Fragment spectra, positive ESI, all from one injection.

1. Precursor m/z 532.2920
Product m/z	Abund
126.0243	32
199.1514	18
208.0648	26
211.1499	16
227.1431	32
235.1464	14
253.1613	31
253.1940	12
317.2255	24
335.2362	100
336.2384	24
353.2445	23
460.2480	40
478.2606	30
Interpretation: Ion C26H46NO8S+, likely [M+H]+ of C26H45NO8S; structure open. Likely class: Steroids and steroid derivatives. RT = 4.0 min.
Peak assignments: 199.1514 = C12H23S+; 208.0648 = C7H14NO4S+; 227.1431 = C16H19O+; 235.1464 = C18H19+; 253.1940 = C19H25+; 317.2255 = C24H29+; 335.2362 = C24H31O+; 353.2445 = C24H33O2+; 460.2480 = C26H38NO4S+; 478.2606 = C26H40NO5S+
Possible structures for C26H45NO8S [M+H]+ (probability): CC(CCC(=O)NCCS(=O)(=O)O)C1CCC2(O)C3C(O)CC4CC(O)CC(O)C4(C)C3CCC12C 0.04; CC(CCC(=O)NCCS(=O)(=O)O)C1CCC2C3C(O)C(O)C4CC(O)CCC4(C)C3CC(O)C12C (in silico) 0.03; CC(CCC(=O)NCCS(=O)(=O)O)C1CCC2C3C(O)CC4CC(O)CC(O)C4(C)C3CC(O)C12C (in silico) 0.03; not listed 0.90

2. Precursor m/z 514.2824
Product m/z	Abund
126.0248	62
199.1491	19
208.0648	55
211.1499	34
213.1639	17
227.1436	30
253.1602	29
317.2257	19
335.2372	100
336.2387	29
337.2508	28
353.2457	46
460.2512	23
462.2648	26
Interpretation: Ion C26H44NO7S+, likely [M+H]+ of C26H43NO7S; structure open. Likely class: Steroids and steroid derivatives. RT = 4.0 min.
Peak assignments: 199.1491 = C15H19+; 208.0648 = C7H14NO4S+; 213.1639 = C16H21+; 227.1436 = C16H19O+; 317.2257 = C24H29+; 337.2508 = C24H33O+; 353.2457 = C24H33O2+; 460.2512 = C26H38NO4S+
Possible structures for C26H43NO7S [M+H]+ (probability): 7-oxo-taurodeoxycholate, CC(CCC(=O)NCCS(=O)(=O)O)C1CCC2C3C(=O)CC4CC(O)CCC4(C)C3CC(O)C12C 0.49; CC(CCC(=O)NCCS(=O)(=O)O)C1CCC23C4C(CC(O)C12C)C1(C)CCC(O)CC1CC43O 0.03; not listed 0.48

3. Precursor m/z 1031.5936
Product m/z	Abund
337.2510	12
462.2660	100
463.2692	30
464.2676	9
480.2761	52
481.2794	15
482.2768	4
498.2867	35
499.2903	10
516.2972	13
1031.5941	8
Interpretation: The ion is C52H91N2O14S2+. Likely class: Steroids and steroid derivatives. RT = 4.1 min

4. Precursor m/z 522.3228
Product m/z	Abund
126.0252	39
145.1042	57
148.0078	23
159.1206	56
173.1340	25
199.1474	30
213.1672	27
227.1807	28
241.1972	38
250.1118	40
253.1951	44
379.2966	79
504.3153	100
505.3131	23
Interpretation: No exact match. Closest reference: Anhydroscymnol, CC(CCC1OCC1CO)C1CCC2C3C(O)CC4CC(O)CCC4(C)C3CC(O)C12C ([M+H-2H2O]+ 415.3207), shifted by +107.0041 (+C2H5NO2S). (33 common, 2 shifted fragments) That gives C29H48NO5S+. The scaffold is a hypothesis. RT = 4.8 min.
Peak assignments: 145.1042 = C8H17S+; 159.1206 = C9H19S+; 173.1340 = C13H17+; 199.1474 = C15H19+; 213.1672 = C13H25S+; 253.1951 = C19H25+; 379.2966 = C27H39O+; 504.3153 = C29H46NO4S+

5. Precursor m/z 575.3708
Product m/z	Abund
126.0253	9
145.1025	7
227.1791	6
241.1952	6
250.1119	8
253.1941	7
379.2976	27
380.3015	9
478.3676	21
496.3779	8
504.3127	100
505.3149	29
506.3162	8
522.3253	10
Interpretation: Ion C29H55N2O7S+, likely [M+NH4]+ of C29H51NO7S; structure open. Likely class: Steroids and steroid derivatives. RT = 4.8 min.
Peak assignments: 145.1025 = C11H13+; 227.1791 = C17H23+; 241.1952 = C18H25+; 250.1119 = C10H20NO4S+; 504.3127 = C29H46NO4S+; 522.3253 = C29H48NO5S+
Possible structures for C29H51NO7S [M+NH4]+ (probability): CC(CCCC(C)C1CCC2C3C(O)CC4CC(O)CCC4(C)C3CC(O)C12C)C(=O)NCCS(=O)(=O)O 0.47; not listed 0.53

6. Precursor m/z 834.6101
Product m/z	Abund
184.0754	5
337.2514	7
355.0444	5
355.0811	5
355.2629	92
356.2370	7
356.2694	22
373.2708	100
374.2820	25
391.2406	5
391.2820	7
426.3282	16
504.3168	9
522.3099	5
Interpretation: The ion is C48H84NO10+. RT = 5.0 min.
Peak assignments: 184.0754 = C12H10NO+; 337.2514 = C24H33O+; 355.0811 = C19H15O7+; 355.2629 = C24H35O2+; 356.2370 = C26H30N+; 373.2708 = C24H37O3+; 391.2406 = C30H31+; 391.2820 = C24H39O4+; 504.3168 = C25H46NO9+; 522.3099 = C28H44NO8+

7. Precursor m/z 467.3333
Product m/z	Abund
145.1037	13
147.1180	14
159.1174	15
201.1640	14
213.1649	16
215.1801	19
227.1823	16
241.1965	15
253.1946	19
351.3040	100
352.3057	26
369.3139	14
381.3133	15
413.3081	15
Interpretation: Formula C27H46O6, ion [M+H]+. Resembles Varanic acid (C12C(O)CC3CC(O)CCC3(C)C1CC(O)C1(C)C(C(C)CCC(O)C(C)C(=O)O)CCC21) but not peak for peak; possibly an isomer. Compound class: Steroids and steroid derivatives. RT = 5.1 min.
Peak assignments: 147.1180 = C11H15+; 159.1174 = C12H15+; 201.1640 = C15H21+; 213.1649 = C16H21+; 215.1801 = C16H23+; 227.1823 = C17H23+; 241.1965 = C18H25+; 253.1946 = C19H25+; 351.3040 = C26H39+; 369.3139 = C26H41O+; 413.3081 = C27H41O3+

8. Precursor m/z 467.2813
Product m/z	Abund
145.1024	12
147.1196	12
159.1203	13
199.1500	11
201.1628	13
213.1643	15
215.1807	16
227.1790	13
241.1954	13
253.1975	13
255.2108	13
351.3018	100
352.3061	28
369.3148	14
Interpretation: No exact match. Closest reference: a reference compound, CC(CCCC(C)(O)COS(=O)(=O)O)C1CCC2C3C(O)CC4CC(O)CCC4(C)C3CC(O)C12C ([M+H-2H2O]+ 497.2931), shifted by -30.0106 (-CH2O). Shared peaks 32, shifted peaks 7. That gives C26H43O5S+. The link is tentative. RT = 5.1 min.
Peak assignments: 145.1024 = C11H13+; 147.1196 = C8H19S+; 159.1203 = C9H19S+; 201.1628 = C15H21+; 213.1643 = C16H21+; 215.1807 = C16H23+; 227.1790 = C17H23+; 241.1954 = C18H25+; 255.2108 = C19H27+; 369.3148 = C26H41O+

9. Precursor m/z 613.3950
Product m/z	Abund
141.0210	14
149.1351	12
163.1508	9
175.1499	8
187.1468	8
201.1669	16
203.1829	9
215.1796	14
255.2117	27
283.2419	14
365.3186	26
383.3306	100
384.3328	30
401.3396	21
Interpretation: Ion C33H57O10+, likely [M+H]+ of C33H56O10; structure open. Likely class: Steroids and steroid derivatives. RT = 5.2 min.
Peak assignments: 175.1499 = C13H19+; 187.1468 = C14H19+; 215.1796 = C16H23+; 255.2117 = C19H27+; 283.2419 = C21H31+; 383.3306 = C27H43O+; 401.3396 = C27H45O2+

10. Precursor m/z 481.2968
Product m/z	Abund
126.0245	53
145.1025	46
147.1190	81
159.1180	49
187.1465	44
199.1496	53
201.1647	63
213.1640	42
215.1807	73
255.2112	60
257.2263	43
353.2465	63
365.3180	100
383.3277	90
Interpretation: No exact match. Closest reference: CARP toxin, CC(CCCC(CO)COS(=O)(=O)O)C1CCC2C3C(O)CC4CC(O)CCC4(C)C3CC(O)C12C ([M+H-H2O]+ 515.3037), shifted by -34.0055 (-H2O2). 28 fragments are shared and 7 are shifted. That gives C27H45O5S+. The link is tentative. RT = 5.2 min.
Peak assignments: 145.1025 = C11H13+; 159.1180 = C12H15+; 187.1465 = C14H19+; 201.1647 = C15H21+; 213.1640 = C16H21+; 215.1807 = C16H23+; 255.2112 = C19H27+; 257.2263 = C19H29+; 383.3277 = C27H43O+

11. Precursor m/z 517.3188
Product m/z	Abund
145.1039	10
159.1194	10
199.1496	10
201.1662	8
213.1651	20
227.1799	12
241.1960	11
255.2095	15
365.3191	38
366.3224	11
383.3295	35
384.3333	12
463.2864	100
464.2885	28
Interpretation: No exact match. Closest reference: 5beta-Cholestane-3alpha,7alpha,12alpha,26-tetrol, CC(CO)CCCC(C)C1CCC2C3C(O)CC4CC(O)CCC4(C)C3CC(O)C12C ([M+H]+ 437.3625), shifted by +79.9568 (+O3S). 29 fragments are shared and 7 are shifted. That gives C27H48O7S ([M+H]+). The formula is firmer than the structure. RT = 5.2 min.
Peak assignments: 145.1039 = C8H17S+; 159.1194 = C9H19S+; 199.1496 = C15H19+; 213.1651 = C16H21+; 227.1799 = C17H23+; 241.1960 = C18H25+; 255.2095 = C19H27+; 463.2864 = C27H43O4S+

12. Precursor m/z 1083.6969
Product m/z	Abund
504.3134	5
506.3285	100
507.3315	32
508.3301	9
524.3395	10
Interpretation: The ion is C58H103N2O12S2+. Likely class: Steroids and steroid derivatives. RT = 5.3 min.
Possible structures for C29H51NO6S [2M+H]+ (probability): 3alpha,7alpha-dihydroxy-5beta-cholestan-26-oyl taurine, CC(CCCC(C)C1CCC2C3C(O)CC4CC(O)CCC4(C)C3CCC12C)C(=O)NCCS(=O)(=O)O 0.30; not listed 0.70

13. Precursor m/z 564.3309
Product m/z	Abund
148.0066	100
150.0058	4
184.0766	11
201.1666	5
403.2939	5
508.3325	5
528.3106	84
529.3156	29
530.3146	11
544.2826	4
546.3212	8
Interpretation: Ion C29H51NNaO6S+, likely [M+Na]+ of C29H51NO6S; structure open. Likely class: Steroids and steroid derivatives. RT = 5.4 min.
Peak assignments: 148.0066 = C4H6NO3S+; 546.3212 = C29H49NNaO5S+
Possible structures for C29H51NO6S [M+Na]+ (probability): 3alpha,7alpha-dihydroxy-5beta-cholestan-26-oyl taurine, CC(CCCC(C)C1CCC2C3C(O)CC4CC(O)CCC4(C)C3CCC12C)C(=O)NCCS(=O)(=O)O 0.30; CC(CCCCCC(=O)NCCS(=O)(=O)O)C1CCC2C3CCC4CC(O)CCC4(C)C3CC(O)C12C (in silico) 0.03; not listed 0.67

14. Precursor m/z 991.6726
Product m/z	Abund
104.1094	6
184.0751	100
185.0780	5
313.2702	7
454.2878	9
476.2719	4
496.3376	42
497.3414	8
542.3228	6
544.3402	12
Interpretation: The ion is C48H101N2O14P2+. Likely class: Glycerophospholipids. RT = 5.8 min

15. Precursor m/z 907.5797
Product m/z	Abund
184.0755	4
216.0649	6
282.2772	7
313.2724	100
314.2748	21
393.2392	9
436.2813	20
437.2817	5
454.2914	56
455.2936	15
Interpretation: The ion is C42H89N2O14P2+. Likely class: Glycerophospholipids. RT = 5.9 min.
Peak assignments: 282.2772 = C18H36NO+; 313.2724 = C19H37O3+

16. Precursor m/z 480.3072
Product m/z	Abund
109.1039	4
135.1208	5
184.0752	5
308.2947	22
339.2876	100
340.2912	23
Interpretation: The ion is C23H47NO7P+. Likely class: Glycerophospholipids. RT = 6.0 min.
Peak assignments: 308.2947 = C20H38NO+; 339.2876 = C21H39O3+

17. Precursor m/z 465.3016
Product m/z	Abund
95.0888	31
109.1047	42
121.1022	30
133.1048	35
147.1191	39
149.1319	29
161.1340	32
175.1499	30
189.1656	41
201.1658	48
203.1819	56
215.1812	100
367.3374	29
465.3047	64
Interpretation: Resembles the [M+H-2H2O]+ spectrum of 5beta-Cholestane-3alpha,7alpha,26-triol (CC(CO)CCCC(C)C1CCC2C3C(O)CC4CC(O)CCC4(C)C3CCC12C, m/z 385.3465); the precursor differs by +O3S. 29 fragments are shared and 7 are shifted. Ion formula C27H45O4S+. Probably sulfate added; the site is not known. The formula is firmer than the structure. RT = 6.0 min.
Peak assignments: 121.1022 = C9H13+; 133.1048 = C7H17S+; 149.1319 = C11H17+; 161.1340 = C12H17+; 465.3047 = precursor

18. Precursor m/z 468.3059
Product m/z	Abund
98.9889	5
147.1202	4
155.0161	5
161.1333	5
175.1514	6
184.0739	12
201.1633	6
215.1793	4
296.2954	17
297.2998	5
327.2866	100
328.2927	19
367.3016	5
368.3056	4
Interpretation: The ion is C22H47NO7P+. Likely class: Glycerophospholipids. RT = 6.1 min.
Peak assignments: 161.1333 = C12H17+; 184.0739 = C5H15NO4P+; 201.1633 = C15H21+; 215.1793 = C16H23+; 296.2954 = C19H38NO+; 327.2866 = C20H39O3+; 367.3016 = C19H44O4P+

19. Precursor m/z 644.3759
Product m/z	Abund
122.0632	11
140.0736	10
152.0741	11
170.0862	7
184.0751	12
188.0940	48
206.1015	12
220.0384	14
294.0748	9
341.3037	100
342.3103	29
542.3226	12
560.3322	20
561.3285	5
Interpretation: Ion C29H59NO12P+, likely [M+H]+ of C29H58NO12P; structure open. Likely class: Glycerophospholipids. RT = 6.2 min.
Peak assignments: 188.0940 = C8H14NO4+; 206.1015 = C8H16NO5+; 341.3037 = C21H41O3+; 560.3322 = C28H51NO8P+
Possible structures for C29H58NO12P [M+H]+ (probability): CCCCCCCCCCCCCCCCCC(=O)OCC(O)COP(=O)(O)OCCNCC1(O)OCC(O)C(O)C1O 0.32; CCCCCCCCCCCCCCCCCC(=O)OC(CO)COP(=O)(O)OCCNCC1(O)OCC(O)C(O)C1O 0.17; not listed 0.51

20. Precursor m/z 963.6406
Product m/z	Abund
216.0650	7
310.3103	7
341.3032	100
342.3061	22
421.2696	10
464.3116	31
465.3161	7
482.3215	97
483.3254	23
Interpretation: The ion is C46H97N2O14P2+. Likely class: Glycerophospholipids. RT = 6.3 min.
Peak assignments: 310.3103 = C20H40NO+; 341.3032 = C21H41O3+

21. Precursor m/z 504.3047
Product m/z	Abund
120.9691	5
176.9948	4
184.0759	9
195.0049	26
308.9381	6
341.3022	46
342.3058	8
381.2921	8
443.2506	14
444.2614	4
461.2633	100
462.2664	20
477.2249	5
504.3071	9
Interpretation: C23H48NO7P, [M+Na]+: LPE 18:0 or an isomer (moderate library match). Belongs to lysophosphatidylethanolamine. RT = 6.3 min.
Peak assignments: 120.9691 = C2H2O4P+; 341.3022 = C21H41O3+; 443.2506 = C21H41NaO6P+; 461.2633 = C21H43NaO7P+; 504.3071 = precursor

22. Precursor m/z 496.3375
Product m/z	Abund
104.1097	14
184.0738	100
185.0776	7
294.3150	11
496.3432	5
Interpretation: The ion is C24H51NO7P+. Likely class: Glycerophospholipids. RT = 6.5 min.
Peak assignments: 184.0738 = C5H15NO4P+; 294.3150 = C20H40N+; 496.3432 = precursor

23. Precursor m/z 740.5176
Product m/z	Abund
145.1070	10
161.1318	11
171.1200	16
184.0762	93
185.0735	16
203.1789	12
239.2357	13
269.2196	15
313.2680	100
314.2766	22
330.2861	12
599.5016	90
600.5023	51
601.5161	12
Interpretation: The ion is C41H75NO8P+. Likely class: Glycerophospholipids. RT = 6.7 min.
Peak assignments: 161.1318 = C12H17+; 184.0762 = C12H10NO+; 203.1789 = C15H23+; 239.2357 = C16H31O+; 599.5016 = C39H67O4+; 600.5023 = C38H66NO4+

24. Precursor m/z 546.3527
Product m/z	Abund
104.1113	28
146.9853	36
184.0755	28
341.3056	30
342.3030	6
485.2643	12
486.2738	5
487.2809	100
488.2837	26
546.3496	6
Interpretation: Level 3: C26H54NO7P | [M+Na]+ | LPC 18:0 or isomer. The spectrum gives chain length, not branching or attachment site. (lysophosphatidylcholine). RT = 7.2 min.
Peak assignments: 146.9853 = C4H4O4P+; 341.3056 = C21H41O3+; 487.2809 = C23H45NaO7P+; 546.3496 = precursor

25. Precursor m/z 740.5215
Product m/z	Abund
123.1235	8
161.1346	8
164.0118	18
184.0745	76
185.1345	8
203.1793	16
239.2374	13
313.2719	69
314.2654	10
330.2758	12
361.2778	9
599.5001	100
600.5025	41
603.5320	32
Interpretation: The ion is C41H75NO8P+. Likely class: Glycerophospholipids. RT = 7.5 min.
Peak assignments: 161.1346 = C12H17+; 185.1345 = C14H17+; 203.1793 = C15H23+; 239.2374 = C16H31O+; 313.2719 = C19H37O3+

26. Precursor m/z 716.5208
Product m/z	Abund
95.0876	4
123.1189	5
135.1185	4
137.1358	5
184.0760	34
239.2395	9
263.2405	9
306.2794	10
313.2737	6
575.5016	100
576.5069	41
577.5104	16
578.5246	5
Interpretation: The ion is C39H75NO8P+. Likely class: Glycerophospholipids. RT = 7.5 min.
Peak assignments: 95.0876 = C7H11+; 123.1189 = C9H15+; 135.1185 = C10H15+; 239.2395 = C16H31O+; 263.2405 = C18H31O+; 306.2794 = C20H36NO+; 313.2737 = C19H37O3+; 575.5016 = C37H67O4+

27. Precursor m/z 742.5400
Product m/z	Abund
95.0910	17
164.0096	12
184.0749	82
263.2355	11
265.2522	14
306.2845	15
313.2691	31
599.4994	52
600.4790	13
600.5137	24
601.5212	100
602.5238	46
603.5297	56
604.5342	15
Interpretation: The ion is C41H77NO8P+. Likely class: Glycerophospholipids. RT = 7.7 min.
Peak assignments: 164.0096 = C4H7NO4P+; 263.2355 = C18H31O+; 265.2522 = C18H33O+; 600.5137 = C35H71NO4P+; 601.5212 = C39H69O4+

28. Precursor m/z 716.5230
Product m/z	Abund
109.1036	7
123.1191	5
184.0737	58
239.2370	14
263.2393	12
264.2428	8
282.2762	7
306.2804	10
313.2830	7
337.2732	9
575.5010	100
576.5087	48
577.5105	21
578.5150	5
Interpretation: The ion is C39H75NO8P+. Likely class: Glycerophospholipids. RT = 8.2 min.
Peak assignments: 184.0737 = C5H15NO4P+; 239.2370 = C16H31O+; 263.2393 = C18H31O+; 306.2804 = C20H36NO+; 337.2732 = C21H37O3+; 575.5010 = C37H67O4+; 576.5087 = C33H71NO4P+

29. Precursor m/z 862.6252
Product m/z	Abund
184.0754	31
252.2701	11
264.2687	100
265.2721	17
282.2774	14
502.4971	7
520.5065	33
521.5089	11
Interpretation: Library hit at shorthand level: Hex2Cer 18:1;O2/16:0 | C46H87NO13 | [M+H]+. Double-bond positions are not determined. Belongs to dihexosylceramide. RT = 8.3 min.
Peak assignments: 252.2701 = C17H34N+; 264.2687 = C18H34N+; 282.2774 = C18H36NO+; 502.4971 = C34H64NO+; 520.5065 = C34H66NO2+

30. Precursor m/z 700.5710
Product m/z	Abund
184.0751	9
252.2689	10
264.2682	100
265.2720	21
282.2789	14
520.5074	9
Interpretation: Level 3: HexCer 18:1;O2/16:0 | C40H77NO8 | [M+H]+. Double-bond positions are not determined. RT = 8.6 min.
Peak assignments: 252.2689 = C17H34N+; 264.2682 = C18H34N+; 282.2789 = C18H36NO+; 520.5074 = C34H66NO2+

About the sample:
Source given for the study: animalia
Acquired on: maXis
Preparation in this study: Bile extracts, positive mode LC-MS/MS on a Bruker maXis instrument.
Method: positive mode LC-MS/MS, maXis
Material: bile
Dataset: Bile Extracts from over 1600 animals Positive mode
Tags: Bile Acids, Animals, Bile Salts
